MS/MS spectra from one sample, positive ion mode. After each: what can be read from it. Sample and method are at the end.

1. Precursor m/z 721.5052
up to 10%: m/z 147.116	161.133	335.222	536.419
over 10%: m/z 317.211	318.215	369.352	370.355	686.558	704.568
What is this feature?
No annotation. Observed at 8.1 min.

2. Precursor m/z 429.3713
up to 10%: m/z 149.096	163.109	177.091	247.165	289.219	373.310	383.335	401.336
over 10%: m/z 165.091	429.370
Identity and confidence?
Ion formula C29H49O2+; adduct and structure open. Class: Prenol lipids. Observed at 8.6 min.
Peak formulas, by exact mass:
429.370 precursor
383.335 C27H43O+ (C2H6O lost)
373.310 C25H41O2+ (C4H8 lost)
289.219 C19H29O2+ (C10H20 lost)
177.091 C11H13O2+
165.091 C10H13O2+
149.096 C10H13O+
Possible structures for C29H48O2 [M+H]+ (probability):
26% Cc1c(C)c2c(c(C)c1O)CCC(C)(C=CCC(C)CCCC(C)CCCC(C)C)O2
74% not listed

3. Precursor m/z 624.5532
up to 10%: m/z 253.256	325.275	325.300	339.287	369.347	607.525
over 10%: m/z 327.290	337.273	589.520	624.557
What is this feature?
C38H74NO5+; most likely C38H70O5 as [M+NH4]+. No structure assigned. Class: Glycerolipids. Observed at 7.9 min.
Peak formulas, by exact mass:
624.557 precursor
589.520 C38H69O4+ (H2O + NH3 lost)
339.287 C21H39O3+
337.273 C21H37O3+
327.290 C20H39O3+
325.275 C20H37O3+

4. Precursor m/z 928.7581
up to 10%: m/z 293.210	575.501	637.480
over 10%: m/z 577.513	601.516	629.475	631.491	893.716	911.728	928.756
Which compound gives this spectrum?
Ion formula C57H102NO8+; adduct and structure open. Class: Glycerolipids. Observed at 8.8 min.
Peak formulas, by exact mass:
928.756 precursor
911.728 C57H99O8+ (NH3 lost)
631.491 C39H67O6+
629.475 C39H65O6+
601.516 C39H69O4+
575.501 C37H67O4+
293.210 C18H29O3+

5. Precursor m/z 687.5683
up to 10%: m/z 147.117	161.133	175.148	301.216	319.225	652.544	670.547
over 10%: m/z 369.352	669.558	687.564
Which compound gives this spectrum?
C47H75O3+; most likely C47H74O3 as [M+H]+. No structure assigned. Class: Steroids and steroid derivatives. Observed at 7.7 min.
Peak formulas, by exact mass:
669.558 C47H73O2+ (H2O lost)
369.352 C27H45+
301.216 C20H29O2+
161.133 C12H17+

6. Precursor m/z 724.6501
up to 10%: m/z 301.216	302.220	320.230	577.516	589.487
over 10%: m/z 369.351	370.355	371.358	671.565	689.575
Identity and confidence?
No confident match or formula. Observed at 8.0 min.

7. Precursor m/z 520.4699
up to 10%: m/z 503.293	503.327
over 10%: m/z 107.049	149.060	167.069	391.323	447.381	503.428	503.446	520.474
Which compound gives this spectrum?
Ion formula C33H62NO3+; adduct and structure open. Class: Fatty Acyls. Observed at 7.6 min.
Peak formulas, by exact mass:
520.474 precursor
503.446 C33H59O3+ (NH3 lost)
447.381 C29H51O3+ (C4H11N lost)
391.323 C25H43O3+ (C8H19N lost)
149.060 C9H9O2+
107.049 C7H7O+

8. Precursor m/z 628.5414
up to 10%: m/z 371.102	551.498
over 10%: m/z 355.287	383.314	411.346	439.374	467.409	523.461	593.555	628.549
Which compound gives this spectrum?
Ion formula C37H74NO6+; adduct and structure open. Class: Glycerolipids. Observed at 8.3 min.
Peak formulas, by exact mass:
628.549 precursor
467.409 C29H55O4+ (C8H19NO2 lost)
411.346 C25H47O4+
383.314 C23H43O4+
355.287 C21H39O4+

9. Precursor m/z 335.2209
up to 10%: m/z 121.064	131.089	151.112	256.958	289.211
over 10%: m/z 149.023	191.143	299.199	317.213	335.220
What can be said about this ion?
Ion formula C20H31O4+; adduct and structure open. Observed at 7.8 min.
Peak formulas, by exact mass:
335.220 precursor
317.213 C20H29O3+ (H2O lost)
299.199 C20H27O2+ (2 H2O lost)
191.143 C13H19O+ (C7H12O3 lost)
151.112 C10H15O+ (C10H16O3 lost)
149.023 C8H5O3+ (C12H26O lost)
121.064 C8H9O+

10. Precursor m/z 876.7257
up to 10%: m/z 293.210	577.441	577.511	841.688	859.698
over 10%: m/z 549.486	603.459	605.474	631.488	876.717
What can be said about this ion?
Formula only (level 4): ion C53H98NO8+; adduct uncertain. Observed at 8.7 min.
Peak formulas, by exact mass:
859.698 C53H95O8+ (NH3 lost)
841.688 C53H93O7+ (H2O + NH3 lost)
605.474 C37H65O6+
603.459 C37H63O6+
577.511 C33H69O7+
549.486 C35H65O4+
293.210 C18H29O3+

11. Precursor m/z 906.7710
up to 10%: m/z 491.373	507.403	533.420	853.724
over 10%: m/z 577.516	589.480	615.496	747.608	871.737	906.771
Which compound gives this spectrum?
Ion formula C55H104NO8+; adduct and structure open. Class: Glycerolipids. Observed at 8.9 min.
Peak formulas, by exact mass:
906.771 precursor
871.737 C55H99O7+ (H2O + NH3 lost)
853.724 C55H97O6+ (2 H2O + NH3 lost)
589.480 C37H65O5+
577.516 C37H69O4+
533.420 C33H57O5+
507.403 C31H55O5+

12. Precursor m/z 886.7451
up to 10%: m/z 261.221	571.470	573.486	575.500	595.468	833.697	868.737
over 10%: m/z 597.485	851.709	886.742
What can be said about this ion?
Ion formula probably C55H100NO7+. Observed at 8.8 min.
Peak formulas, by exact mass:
886.742 precursor
851.709 C55H95O6+ (H2O + NH3 lost)
597.485 C39H65O4+
573.486 C37H65O4+
571.470 C37H63O4+

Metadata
Species: Rattus norvegicus
Genotype: high capacity runner
Method: reversed phase LC-QTOF
Treatment: caloric restriction 40%
Time: 52 weeks of diet
Feeding state: Fast
Material: plasma
Dataset: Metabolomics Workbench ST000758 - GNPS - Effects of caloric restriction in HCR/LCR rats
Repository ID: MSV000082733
